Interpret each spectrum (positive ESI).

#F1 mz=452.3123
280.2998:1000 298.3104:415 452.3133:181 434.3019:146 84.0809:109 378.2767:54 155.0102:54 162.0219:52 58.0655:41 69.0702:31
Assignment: Lipid LPE O-17:1 (C22H46NO6P, [M+H]+); chains and positions are not fixed. RT 6.7 min.
Peaks: 452.3133 precursor; 434.3019 C22H45NO5P+; 378.2767 C19H41NO4P+; 298.3104 C19H40NO+; 280.2998 C19H38N+; 155.0102 C3H8O5P+; 84.0809 C5H10N+; 58.0655 C3H8N+

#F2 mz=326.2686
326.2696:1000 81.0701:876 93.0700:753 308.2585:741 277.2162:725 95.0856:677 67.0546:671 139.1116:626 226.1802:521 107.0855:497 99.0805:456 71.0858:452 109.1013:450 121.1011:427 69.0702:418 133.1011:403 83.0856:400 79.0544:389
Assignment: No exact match. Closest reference: FA 18:2;O ([M+H]+ 297.2424), shifted by +29.0265 (+CH3N). Likely C19H35NO3, observed as [M+H]+. The formula is firmer than the structure. RT 6.6 min.
Peaks: 326.2696 precursor; 308.2585 C19H34NO2+; 139.1116 C9H15O+; 109.1013 C8H13+; 107.0855 C8H11+; 99.0805 C6H11O+; 95.0856 C7H11+; 93.0700 C7H9+; 83.0856 C6H11+; 81.0701 C6H9+; 79.0544 C6H7+; 71.0858 C5H11+; 69.0702 C5H9+; 67.0546 C5H7+

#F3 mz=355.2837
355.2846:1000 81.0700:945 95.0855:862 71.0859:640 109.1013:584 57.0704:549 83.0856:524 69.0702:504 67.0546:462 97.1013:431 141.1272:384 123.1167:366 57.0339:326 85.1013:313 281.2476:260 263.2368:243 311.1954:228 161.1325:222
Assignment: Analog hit: MG 16:1 | [M+H-H2O]+ | delta +44.0262 | +C2H4O. Ion formula C21H39O4+. The link is tentative. RT 6.7 min.
Peaks: 355.2846 precursor; 281.2476 C18H33O2+; 263.2368 C18H31O+; 141.1272 C9H17O+; 123.1167 C9H15+; 109.1013 C8H13+; 97.1013 C7H13+; 95.0855 C7H11+; 85.1013 C6H13+; 83.0856 C6H11+; 81.0700 C6H9+; 71.0859 C5H11+; 69.0702 C5H9+; 67.0546 C5H7+; 57.0704 C4H9+; 57.0339 C3H5O+

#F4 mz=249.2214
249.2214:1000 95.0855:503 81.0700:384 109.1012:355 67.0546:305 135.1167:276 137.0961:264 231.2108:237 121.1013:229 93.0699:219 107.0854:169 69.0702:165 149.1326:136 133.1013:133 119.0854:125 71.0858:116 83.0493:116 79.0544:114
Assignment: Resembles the [M+H]+ spectrum of b-Caryophyllene oxide (C=C1CCC2OC2(C)CCC2C1CC2(C)C, m/z 221.1900); the precursor differs by +C2H4. So [M+H]+ of C17H28O. The scaffold is a hypothesis. RT 6.6 min.
Peaks: 249.2214 precursor; 231.2108 C17H27+; 149.1326 C11H17+; 137.0961 C9H13O+; 119.0854 C9H11+; 109.1012 C8H13+; 107.0854 C8H11+; 95.0855 C7H11+; 93.0699 C7H9+; 83.0493 C5H7O+; 81.0700 C6H9+; 79.0544 C6H7+; 69.0702 C5H9+; 67.0546 C5H7+

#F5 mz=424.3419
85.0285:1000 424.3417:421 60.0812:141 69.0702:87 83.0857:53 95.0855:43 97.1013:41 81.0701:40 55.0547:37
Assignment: Composition C25H46NO4+; not identified further. Likely class: Fatty Acyls. RT 6.6 min.
Peaks: 424.3417 precursor; 97.1013 C7H13+; 95.0855 C7H11+; 85.0285 C4H5O2+; 83.0857 C6H11+; 81.0701 C6H9+; 69.0702 C5H9+; 60.0812 C3H10N+

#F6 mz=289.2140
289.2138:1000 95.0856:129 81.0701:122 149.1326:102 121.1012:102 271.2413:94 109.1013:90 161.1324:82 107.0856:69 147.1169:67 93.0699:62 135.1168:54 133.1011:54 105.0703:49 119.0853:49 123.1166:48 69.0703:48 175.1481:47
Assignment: Best ion formula, uncertain: C17H30NaO2+. This ion alone may not settle the call. RT 6.8 min.
Peaks: 289.2138 precursor; 175.1481 C13H19+; 161.1324 C12H17+; 149.1326 C11H17+; 147.1169 C11H15+; 123.1166 C9H15+; 119.0853 C9H11+; 109.1013 C8H13+; 107.0856 C8H11+; 105.0703 C8H9+; 95.0856 C7H11+; 93.0699 C7H9+; 81.0701 C6H9+; 69.0703 C5H9+

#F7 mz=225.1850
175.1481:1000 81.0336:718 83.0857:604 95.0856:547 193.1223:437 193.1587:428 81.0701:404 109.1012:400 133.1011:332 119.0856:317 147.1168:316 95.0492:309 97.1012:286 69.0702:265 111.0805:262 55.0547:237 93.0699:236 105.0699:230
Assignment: Composition C14H25O2+; not identified further. RT 6.7 min.
Peaks: 193.1587 C13H21O+; 175.1481 C13H19+; 147.1168 C11H15+; 119.0856 C9H11+; 111.0805 C7H11O+; 109.1012 C8H13+; 105.0699 C8H9+; 97.1012 C7H13+; 95.0856 C7H11+; 95.0492 C6H7O+; 93.0699 C7H9+; 83.0857 C6H11+; 81.0701 C6H9+; 81.0336 C5H5O+; 69.0702 C5H9+; 55.0547 C4H7+

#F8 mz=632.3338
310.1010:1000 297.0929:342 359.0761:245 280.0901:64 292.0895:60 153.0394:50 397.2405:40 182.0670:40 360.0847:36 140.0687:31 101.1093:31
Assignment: Unknown. RT 6.5 min.

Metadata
Source given for the study: environmental samples
Acquired on: Q Exactive
Method: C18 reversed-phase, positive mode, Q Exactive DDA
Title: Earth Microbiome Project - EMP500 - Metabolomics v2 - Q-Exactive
